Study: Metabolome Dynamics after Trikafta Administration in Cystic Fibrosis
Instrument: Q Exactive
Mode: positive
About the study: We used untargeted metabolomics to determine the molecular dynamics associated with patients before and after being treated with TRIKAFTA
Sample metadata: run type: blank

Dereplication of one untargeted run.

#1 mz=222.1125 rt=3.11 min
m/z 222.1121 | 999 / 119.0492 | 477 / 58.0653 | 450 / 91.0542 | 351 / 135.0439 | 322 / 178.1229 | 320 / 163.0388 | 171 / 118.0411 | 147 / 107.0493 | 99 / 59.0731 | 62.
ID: The ion is C12H16NO3+. Confidence 1.00.
Annotated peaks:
  m/z 222.1121 C12H16NO3+ precursor
  m/z 178.1229 C11H16NO+ (CO2 lost)
  m/z 163.0388 C9H7O3+ (C3H9N lost)
  m/z 135.0439 C8H7O2+ (C4H9NO lost)
  m/z 119.0492 C8H7O+
  m/z 118.0411 C8H6O+•
  m/z 107.0493 C7H7O+
  m/z 91.0542 C7H7+
  m/z 58.0653 C3H8N+

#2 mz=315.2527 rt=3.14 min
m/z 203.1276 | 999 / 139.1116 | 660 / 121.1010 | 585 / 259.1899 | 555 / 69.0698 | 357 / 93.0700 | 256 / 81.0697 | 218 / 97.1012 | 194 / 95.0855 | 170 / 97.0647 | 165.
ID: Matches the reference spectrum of Dibutyl sebacate. Formula C18H34O4, ion [M+H]+, structure CCCCOC(=O)CCCCCCCCC(=O)OCCCC. Belongs to Fatty Acyls.
Annotated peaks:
  m/z 259.1899 C14H27O4+ (piece *OC(=O)CCCCCCCCC(=O)OCCCC)
  m/z 203.1276 C10H19O4+
  m/z 139.1116 C9H15O+
  m/z 121.1010 C9H13+
  m/z 97.1012 C7H13+
  m/z 97.0647 C6H9O+
  m/z 95.0855 C7H11+
  m/z 93.0700 C7H9+
  m/z 81.0697 C6H9+
  m/z 69.0698 C5H9+

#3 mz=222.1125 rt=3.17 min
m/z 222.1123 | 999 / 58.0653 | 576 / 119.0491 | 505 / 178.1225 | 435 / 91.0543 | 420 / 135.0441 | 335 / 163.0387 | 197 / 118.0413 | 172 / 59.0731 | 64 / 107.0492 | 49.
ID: The ion is C12H16NO3+. Confidence 1.00.
Annotated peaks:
  m/z 222.1123 C12H16NO3+ precursor
  m/z 178.1225 C11H16NO+ (CO2 lost)
  m/z 163.0387 C9H7O3+ (C3H9N lost)
  m/z 135.0441 C8H7O2+ (C4H9NO lost)
  m/z 119.0491 C8H7O+
  m/z 118.0413 C8H6O+•
  m/z 107.0492 C7H7O+
  m/z 91.0543 C7H7+
  m/z 58.0653 C3H8N+

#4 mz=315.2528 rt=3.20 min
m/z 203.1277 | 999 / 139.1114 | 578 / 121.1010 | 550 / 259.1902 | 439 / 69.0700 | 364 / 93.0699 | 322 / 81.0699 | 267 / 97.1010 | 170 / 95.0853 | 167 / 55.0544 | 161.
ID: Putatively Dibutyl sebacate (C18H34O4, [M+H]+): C(CCCCCCCC(=O)OCCCC)C(=O)OCCCC. Compound class: Lipids and lipid-like molecules > Fatty Acyls.
Annotated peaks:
  m/z 259.1902 C14H27O4+ (piece *OC(=O)CCCCCCCCC(=O)OCCCC)
  m/z 203.1277 C10H19O4+
  m/z 139.1114 C9H15O+
  m/z 121.1010 C9H13+
  m/z 97.1010 C7H13+
  m/z 95.0853 C7H11+
  m/z 93.0699 C7H9+
  m/z 81.0699 C6H9+
  m/z 69.0700 C5H9+
  m/z 55.0544 C4H7+

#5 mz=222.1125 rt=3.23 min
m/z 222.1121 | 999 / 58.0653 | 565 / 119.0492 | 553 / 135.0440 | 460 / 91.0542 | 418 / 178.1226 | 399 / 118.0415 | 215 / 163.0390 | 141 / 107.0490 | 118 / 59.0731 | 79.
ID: The ion is C12H16NO3+. Confidence 1.00.
Annotated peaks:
  m/z 222.1121 C12H16NO3+ precursor
  m/z 178.1226 C11H16NO+ (CO2 lost)
  m/z 163.0390 C9H7O3+ (C3H9N lost)
  m/z 135.0440 C8H7O2+ (C4H9NO lost)
  m/z 119.0492 C8H7O+
  m/z 118.0415 C8H6O+•
  m/z 107.0490 C7H7O+
  m/z 91.0542 C7H7+
  m/z 58.0653 C3H8N+

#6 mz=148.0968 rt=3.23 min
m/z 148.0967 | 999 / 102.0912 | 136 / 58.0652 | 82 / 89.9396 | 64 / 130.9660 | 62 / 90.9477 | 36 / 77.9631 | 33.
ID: The ion is C6H14NO3+. Confidence 0.98.
Annotated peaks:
  m/z 148.0967 C6H14NO3+ precursor
  m/z 102.0912 C5H12NO+ (CH2O2 lost)
  m/z 58.0652 C3H8N+ (C3H6O3 lost)

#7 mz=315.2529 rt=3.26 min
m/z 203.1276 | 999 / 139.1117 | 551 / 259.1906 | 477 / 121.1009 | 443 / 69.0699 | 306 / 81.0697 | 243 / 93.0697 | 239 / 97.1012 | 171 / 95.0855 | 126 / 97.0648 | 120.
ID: Putatively Dibutyl sebacate (C18H34O4, [M+H]+): CCCCOC(=O)CCCCCCCCC(=O)OCCCC. (Fatty Acyls).
Annotated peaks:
  m/z 259.1906 C14H27O4+ (piece *OC(=O)CCCCCCCCC(=O)OCCCC)
  m/z 203.1276 C10H19O4+
  m/z 139.1117 C9H15O+
  m/z 121.1009 C9H13+
  m/z 97.1012 C7H13+
  m/z 97.0648 C6H9O+
  m/z 95.0855 C7H11+
  m/z 93.0697 C7H9+
  m/z 81.0697 C6H9+
  m/z 69.0699 C5H9+

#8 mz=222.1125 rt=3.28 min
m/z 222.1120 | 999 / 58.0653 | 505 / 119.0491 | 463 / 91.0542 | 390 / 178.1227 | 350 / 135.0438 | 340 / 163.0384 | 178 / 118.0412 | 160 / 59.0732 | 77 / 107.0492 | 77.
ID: The ion is C12H16NO3+. Confidence 1.00.
Annotated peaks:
  m/z 222.1120 C12H16NO3+ precursor
  m/z 178.1227 C11H16NO+ (CO2 lost)
  m/z 163.0384 C9H7O3+ (C3H9N lost)
  m/z 135.0438 C8H7O2+ (C4H9NO lost)
  m/z 119.0491 C8H7O+
  m/z 118.0412 C8H6O+•
  m/z 107.0492 C7H7O+
  m/z 91.0542 C7H7+
  m/z 58.0653 C3H8N+

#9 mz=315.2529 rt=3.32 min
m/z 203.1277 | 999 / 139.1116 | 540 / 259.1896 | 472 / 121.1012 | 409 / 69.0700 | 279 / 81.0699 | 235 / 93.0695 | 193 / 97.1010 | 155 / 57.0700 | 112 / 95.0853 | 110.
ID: [M+H]+ of Dibutyl sebacate (C18H34O4); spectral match. CCCCOC(=O)CCCCCCCCC(=O)OCCCC. Belongs to Lipids and lipid-like molecules / Fatty Acyls.
Annotated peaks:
  m/z 259.1896 C14H27O4+ (piece *OC(=O)CCCCCCCCC(=O)OCCCC)
  m/z 203.1277 C10H19O4+
  m/z 139.1116 C9H15O+
  m/z 121.1012 C9H13+
  m/z 97.1010 C7H13+
  m/z 95.0853 C7H11+
  m/z 93.0695 C7H9+
  m/z 81.0699 C6H9+
  m/z 69.0700 C5H9+
  m/z 57.0700 C4H9+ (piece *CCCC)

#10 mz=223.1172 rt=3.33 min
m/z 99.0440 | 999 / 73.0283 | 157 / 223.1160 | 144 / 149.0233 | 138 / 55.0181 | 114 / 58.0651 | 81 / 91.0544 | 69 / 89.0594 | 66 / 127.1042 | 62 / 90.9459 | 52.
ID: C9H19O6+; most likely C9H18O6 as [M+H]+. No structure assigned. Confidence 0.97.
Annotated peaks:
  m/z 223.1160 C9H19O6+ precursor
  m/z 99.0440 C5H7O2+
  m/z 91.0544 C7H7+
  m/z 89.0594 C4H9O2+
  m/z 73.0283 C3H5O2+
  m/z 55.0181 C3H3O+
Structure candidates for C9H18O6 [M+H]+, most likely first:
  O=C(CCOCCOCCO)OCCO (in silico) 0.07
  O=C(CCO)OCCOCCOCCO (in silico) 0.07
  2-[1,1-bis(2-hydroxyethoxy)prop-1-en-2-yloxy]ethanol, CC(OCCO)=C(OCCO)OCCO 0.05
  none of these 0.81

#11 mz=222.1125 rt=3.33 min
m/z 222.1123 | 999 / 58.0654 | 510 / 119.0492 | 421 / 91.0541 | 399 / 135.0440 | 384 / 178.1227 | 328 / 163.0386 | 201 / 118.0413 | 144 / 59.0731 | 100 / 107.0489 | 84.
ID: The ion is C12H16NO3+. Confidence 1.00.
Annotated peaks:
  m/z 222.1123 C12H16NO3+ precursor
  m/z 178.1227 C11H16NO+ (CO2 lost)
  m/z 163.0386 C9H7O3+ (C3H9N lost)
  m/z 135.0440 C8H7O2+ (C4H9NO lost)
  m/z 119.0492 C8H7O+
  m/z 118.0413 C8H6O+•
  m/z 107.0489 C7H7O+
  m/z 91.0541 C7H7+
  m/z 58.0654 C3H8N+

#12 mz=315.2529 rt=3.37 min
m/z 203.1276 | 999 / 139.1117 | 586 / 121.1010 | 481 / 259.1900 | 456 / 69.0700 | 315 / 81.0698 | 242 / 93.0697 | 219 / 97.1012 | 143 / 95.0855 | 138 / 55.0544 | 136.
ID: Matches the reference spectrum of Dibutyl sebacate. Formula C18H34O4, ion [M+H]+, structure C(=O)(CCCCCCCCC(=O)OCCCC)OCCCC. Class: Lipids and lipid-like molecules / Fatty Acyls.
Annotated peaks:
  m/z 259.1900 C14H27O4+ (piece *OC(=O)CCCCCCCCC(=O)OCCCC)
  m/z 203.1276 C10H19O4+
  m/z 139.1117 C9H15O+
  m/z 121.1010 C9H13+
  m/z 97.1012 C7H13+
  m/z 95.0855 C7H11+
  m/z 93.0697 C7H9+
  m/z 81.0698 C6H9+
  m/z 69.0700 C5H9+
  m/z 55.0544 C4H7+

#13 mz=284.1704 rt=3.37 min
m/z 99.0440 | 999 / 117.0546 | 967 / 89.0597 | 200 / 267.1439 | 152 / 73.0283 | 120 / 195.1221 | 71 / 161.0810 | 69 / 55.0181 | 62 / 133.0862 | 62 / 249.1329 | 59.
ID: C11H26NO7+; most likely C11H22O7 as [M+NH4]+. No structure assigned. Confidence 0.98.
Annotated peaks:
  m/z 267.1439 C11H23O7+ (NH3 lost)
  m/z 249.1329 C11H21O6+ (H2O + NH3 lost)
  m/z 195.1221 C8H19O5+ (C3H7NO2 lost)
  m/z 133.0862 C6H13O3+
  m/z 117.0546 C5H9O3+
  m/z 99.0440 C5H7O2+
  m/z 89.0597 C4H9O2+
  m/z 73.0283 C3H5O2+
  m/z 55.0181 C3H3O+
Structure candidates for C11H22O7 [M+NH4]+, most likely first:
  O=C(O)CCOCCOCCOCCOCCO (in silico) 0.10
  O=C(CCOCCOCCOCCO)OCCO (in silico) 0.05
  none of these 0.85

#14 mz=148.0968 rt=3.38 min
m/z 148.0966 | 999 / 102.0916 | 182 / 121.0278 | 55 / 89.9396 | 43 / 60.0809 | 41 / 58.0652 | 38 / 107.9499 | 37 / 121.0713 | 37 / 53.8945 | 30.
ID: The ion is C6H14NO3+. Confidence 0.99.
Annotated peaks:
  m/z 148.0966 C6H14NO3+ precursor
  m/z 102.0916 C5H12NO+ (CH2O2 lost)
  m/z 60.0809 C3H10N+ (C3H4O3 lost)
  m/z 58.0652 C3H8N+ (C3H6O3 lost)

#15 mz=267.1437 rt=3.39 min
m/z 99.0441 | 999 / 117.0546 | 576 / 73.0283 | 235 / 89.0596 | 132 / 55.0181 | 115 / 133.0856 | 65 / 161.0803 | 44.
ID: The ion is C11H23O7+. Confidence 1.00.
Annotated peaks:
  m/z 161.0803 C7H13O4+
  m/z 133.0856 C6H13O3+
  m/z 117.0546 C5H9O3+
  m/z 99.0441 C5H7O2+
  m/z 89.0596 C4H9O2+
  m/z 73.0283 C3H5O2+
  m/z 55.0181 C3H3O+

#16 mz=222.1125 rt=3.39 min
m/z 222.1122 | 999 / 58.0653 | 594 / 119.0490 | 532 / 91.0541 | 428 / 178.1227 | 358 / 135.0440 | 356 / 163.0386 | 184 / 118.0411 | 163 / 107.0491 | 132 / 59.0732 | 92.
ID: The ion is C12H16NO3+. Confidence 1.00.
Annotated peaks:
  m/z 222.1122 C12H16NO3+ precursor
  m/z 178.1227 C11H16NO+ (CO2 lost)
  m/z 163.0386 C9H7O3+ (C3H9N lost)
  m/z 135.0440 C8H7O2+ (C4H9NO lost)
  m/z 119.0490 C8H7O+
  m/z 118.0411 C8H6O+•
  m/z 107.0491 C7H7O+
  m/z 91.0541 C7H7+
  m/z 58.0653 C3H8N+

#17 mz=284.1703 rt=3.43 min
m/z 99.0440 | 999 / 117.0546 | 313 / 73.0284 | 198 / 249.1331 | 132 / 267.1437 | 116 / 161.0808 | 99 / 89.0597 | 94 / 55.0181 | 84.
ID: The ion is C11H26NO7+. Confidence 1.00.
Annotated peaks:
  m/z 267.1437 C11H23O7+ (NH3 lost)
  m/z 249.1331 C11H21O6+ (H2O + NH3 lost)
  m/z 117.0546 C5H9O3+
  m/z 99.0440 C5H7O2+
  m/z 89.0597 C4H9O2+
  m/z 73.0284 C3H5O2+
  m/z 55.0181 C3H3O+

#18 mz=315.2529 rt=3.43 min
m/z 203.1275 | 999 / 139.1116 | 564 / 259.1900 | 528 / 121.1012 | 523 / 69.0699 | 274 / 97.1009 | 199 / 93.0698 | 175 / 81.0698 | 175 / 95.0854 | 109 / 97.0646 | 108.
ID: [M+H]+, C18H34O4, C(CCCCCC(=O)OCCCC)CCC(=O)OCCCC, Dibutyl sebacate [level 2]. Class: Fatty Acyls.
Annotated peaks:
  m/z 259.1900 C14H27O4+ (piece *OC(=O)CCCCCCCCC(=O)OCCCC)
  m/z 203.1275 C10H19O4+
  m/z 139.1116 C9H15O+
  m/z 121.1012 C9H13+
  m/z 97.1009 C7H13+
  m/z 97.0646 C6H9O+
  m/z 95.0854 C7H11+
  m/z 93.0698 C7H9+
  m/z 81.0698 C6H9+
  m/z 69.0699 C5H9+

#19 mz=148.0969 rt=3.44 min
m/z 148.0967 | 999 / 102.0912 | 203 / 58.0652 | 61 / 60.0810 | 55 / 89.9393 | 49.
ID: The ion is C6H14NO3+. Confidence 1.00.
Annotated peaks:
  m/z 148.0967 C6H14NO3+ precursor
  m/z 102.0912 C5H12NO+ (CH2O2 lost)
  m/z 60.0810 C3H10N+ (C3H4O3 lost)
  m/z 58.0652 C3H8N+ (C3H6O3 lost)

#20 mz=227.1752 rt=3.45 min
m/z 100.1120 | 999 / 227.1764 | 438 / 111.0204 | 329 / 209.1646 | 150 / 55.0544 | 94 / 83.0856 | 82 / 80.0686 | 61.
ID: C12H23N2O2+; most likely C12H22N2O2 as [M+H]+. No structure assigned. Confidence 0.93.
Annotated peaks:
  m/z 227.1764 C12H23N2O2+ precursor
  m/z 209.1646 C12H21N2O+ (H2O lost)
  m/z 100.1120 C6H14N+
  m/z 83.0856 C6H11+
  m/z 55.0544 C4H7+
Structure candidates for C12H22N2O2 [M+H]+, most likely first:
  1,8-diazacyclotetradecane-2,7-dione, O=C1CCCCC(=O)NCCCCCCN1 0.43
  none of these 0.57

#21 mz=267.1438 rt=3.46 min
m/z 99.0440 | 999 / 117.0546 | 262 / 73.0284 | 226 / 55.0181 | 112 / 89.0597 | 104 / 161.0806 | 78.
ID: C11H23O7+; most likely C11H22O7 as [M+H]+. No structure assigned. Confidence 0.99.
Annotated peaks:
  m/z 161.0806 C7H13O4+
  m/z 117.0546 C5H9O3+
  m/z 99.0440 C5H7O2+
  m/z 89.0597 C4H9O2+
  m/z 73.0284 C3H5O2+
  m/z 55.0181 C3H3O+
Structure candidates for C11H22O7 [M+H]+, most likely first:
  O=C(O)CCOCCOCCOCCOCCO (in silico) 0.04
  O=C(CCO)OCCOCCOCCOCCO (in silico) 0.03
  O=C(CCOCCO)OCCOCCOCCO (in silico) 0.03
  none of these 0.90

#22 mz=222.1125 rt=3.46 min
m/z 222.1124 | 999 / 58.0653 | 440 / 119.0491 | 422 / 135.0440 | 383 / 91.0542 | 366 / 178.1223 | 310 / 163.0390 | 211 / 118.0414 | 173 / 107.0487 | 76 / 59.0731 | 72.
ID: The ion is C12H16NO3+. Confidence 1.00.
Annotated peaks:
  m/z 222.1124 C12H16NO3+ precursor
  m/z 178.1223 C11H16NO+ (CO2 lost)
  m/z 163.0390 C9H7O3+ (C3H9N lost)
  m/z 135.0440 C8H7O2+ (C4H9NO lost)
  m/z 119.0491 C8H7O+
  m/z 118.0414 C8H6O+•
  m/z 107.0487 C7H7O+
  m/z 91.0542 C7H7+
  m/z 58.0653 C3H8N+

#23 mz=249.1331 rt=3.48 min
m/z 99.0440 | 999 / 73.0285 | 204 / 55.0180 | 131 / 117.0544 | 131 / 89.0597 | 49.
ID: The ion is C11H21O6+. Confidence 0.99.
Annotated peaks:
  m/z 117.0544 C5H9O3+
  m/z 99.0440 C5H7O2+
  m/z 89.0597 C4H9O2+
  m/z 73.0285 C3H5O2+
  m/z 55.0180 C3H3O+
Structure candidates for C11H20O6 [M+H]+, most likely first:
  2-[2-[2-(2-hydroxyethoxy)ethoxy]ethoxy]ethyl prop-2-enoate, C=CC(=O)OCCOCCOCCOCCO 0.23
  O=C1CCOCCOCCOCCOCCO1 (in silico) 0.04
  none of these 0.73

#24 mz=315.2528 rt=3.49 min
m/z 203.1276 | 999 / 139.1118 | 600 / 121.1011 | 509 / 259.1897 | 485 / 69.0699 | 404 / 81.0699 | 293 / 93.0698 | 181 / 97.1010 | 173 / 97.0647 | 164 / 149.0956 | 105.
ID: Dibutyl sebacate, C18H34O4, [M+H]+, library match (level 2). SMILES CCCCOC(=O)CCCCCCCCC(=O)OCCCC. Class: Fatty Acyls.
Annotated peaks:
  m/z 259.1897 C14H27O4+ (piece *OC(=O)CCCCCCCCC(=O)OCCCC)
  m/z 203.1276 C10H19O4+
  m/z 149.0956 C10H13O+
  m/z 139.1118 C9H15O+
  m/z 121.1011 C9H13+
  m/z 97.1010 C7H13+
  m/z 97.0647 C6H9O+
  m/z 93.0698 C7H9+
  m/z 81.0699 C6H9+
  m/z 69.0699 C5H9+

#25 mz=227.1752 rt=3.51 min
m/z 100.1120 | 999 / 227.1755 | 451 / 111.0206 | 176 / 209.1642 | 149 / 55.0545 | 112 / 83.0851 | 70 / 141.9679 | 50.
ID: The ion is C12H23N2O2+. Confidence 1.00.
Annotated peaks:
  m/z 227.1755 C12H23N2O2+ precursor
  m/z 209.1642 C12H21N2O+ (H2O lost)
  m/z 100.1120 C6H14N+
  m/z 83.0851 C6H11+
  m/z 55.0545 C4H7+

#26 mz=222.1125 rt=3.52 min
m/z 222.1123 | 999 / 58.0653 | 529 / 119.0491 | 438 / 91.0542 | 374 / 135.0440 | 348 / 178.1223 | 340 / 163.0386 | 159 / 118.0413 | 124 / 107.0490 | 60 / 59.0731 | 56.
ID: The ion is C12H16NO3+. Confidence 1.00.
Annotated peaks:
  m/z 222.1123 C12H16NO3+ precursor
  m/z 178.1223 C11H16NO+ (CO2 lost)
  m/z 163.0386 C9H7O3+ (C3H9N lost)
  m/z 135.0440 C8H7O2+ (C4H9NO lost)
  m/z 119.0491 C8H7O+
  m/z 118.0413 C8H6O+•
  m/z 107.0490 C7H7O+
  m/z 91.0542 C7H7+
  m/z 58.0653 C3H8N+

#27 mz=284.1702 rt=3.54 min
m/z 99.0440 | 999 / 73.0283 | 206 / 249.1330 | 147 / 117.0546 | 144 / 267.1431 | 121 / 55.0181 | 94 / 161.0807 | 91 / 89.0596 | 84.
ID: The ion is C11H26NO7+. Confidence 1.00.
Annotated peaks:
  m/z 267.1431 C11H23O7+ (NH3 lost)
  m/z 249.1330 C11H21O6+ (H2O + NH3 lost)
  m/z 117.0546 C5H9O3+
  m/z 99.0440 C5H7O2+
  m/z 89.0596 C4H9O2+
  m/z 73.0283 C3H5O2+
  m/z 55.0181 C3H3O+

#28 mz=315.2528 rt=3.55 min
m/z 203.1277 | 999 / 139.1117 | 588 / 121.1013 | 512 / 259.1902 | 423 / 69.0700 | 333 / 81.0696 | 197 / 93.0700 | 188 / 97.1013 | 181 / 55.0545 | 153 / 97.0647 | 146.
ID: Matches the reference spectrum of Dibutyl sebacate. Formula C18H34O4, ion [M+H]+, structure CCCCOC(=O)CCCCCCCCC(=O)OCCCC. Compound class: Lipids and lipid-like molecules / Fatty Acyls.
Annotated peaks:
  m/z 259.1902 C14H27O4+ (piece *OC(=O)CCCCCCCCC(=O)OCCCC)
  m/z 203.1277 C10H19O4+
  m/z 139.1117 C9H15O+
  m/z 121.1013 C9H13+
  m/z 97.1013 C7H13+
  m/z 97.0647 C6H9O+
  m/z 93.0700 C7H9+
  m/z 81.0696 C6H9+
  m/z 69.0700 C5H9+
  m/z 55.0545 C4H7+

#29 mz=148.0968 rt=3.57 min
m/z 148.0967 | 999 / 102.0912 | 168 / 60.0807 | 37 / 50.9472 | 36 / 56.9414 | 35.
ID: The ion is C6H14NO3+. Confidence 1.00.
Annotated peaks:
  m/z 148.0967 C6H14NO3+ precursor
  m/z 102.0912 C5H12NO+ (CH2O2 lost)
  m/z 60.0807 C3H10N+ (C3H4O3 lost)

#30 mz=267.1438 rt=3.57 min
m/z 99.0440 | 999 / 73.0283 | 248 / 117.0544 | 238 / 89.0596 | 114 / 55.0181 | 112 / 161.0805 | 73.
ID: C11H23O7+; most likely C11H22O7 as [M+H]+. No structure assigned. Confidence 0.99.
Annotated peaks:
  m/z 161.0805 C7H13O4+
  m/z 117.0544 C5H9O3+
  m/z 99.0440 C5H7O2+
  m/z 89.0596 C4H9O2+
  m/z 73.0283 C3H5O2+
  m/z 55.0181 C3H3O+
Structure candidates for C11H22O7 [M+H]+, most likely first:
  O=C(O)CCOCCOCCOCCOCCO (in silico) 0.04
  O=C(CCO)OCCOCCOCCOCCO (in silico) 0.03
  O=C(CCOCCO)OCCOCCOCCO (in silico) 0.03
  none of these 0.90
